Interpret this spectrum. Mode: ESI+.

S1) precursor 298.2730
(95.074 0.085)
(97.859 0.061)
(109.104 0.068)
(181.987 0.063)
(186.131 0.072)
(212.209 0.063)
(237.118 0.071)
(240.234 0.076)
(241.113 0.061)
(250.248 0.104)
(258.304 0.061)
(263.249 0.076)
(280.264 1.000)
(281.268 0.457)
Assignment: The ion is C18H36NO2+. (p = 0.92). Retention 5.2 min.
Peak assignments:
  240.234: C15H30NO+
  280.264: C18H34NO+

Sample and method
Source: Homo sapiens
Acquired on: maXis
Study design: Skin swab samples were collected from 17 facial spots of one volunteer every day for 10 days to map the skin surface chemistry over time. Beauty products used by the subject were also analysed to relate skin molecules to product exposure.
Preparation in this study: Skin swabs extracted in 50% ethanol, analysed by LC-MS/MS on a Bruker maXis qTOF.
Material: facial skin swab
Time: day 6
Study: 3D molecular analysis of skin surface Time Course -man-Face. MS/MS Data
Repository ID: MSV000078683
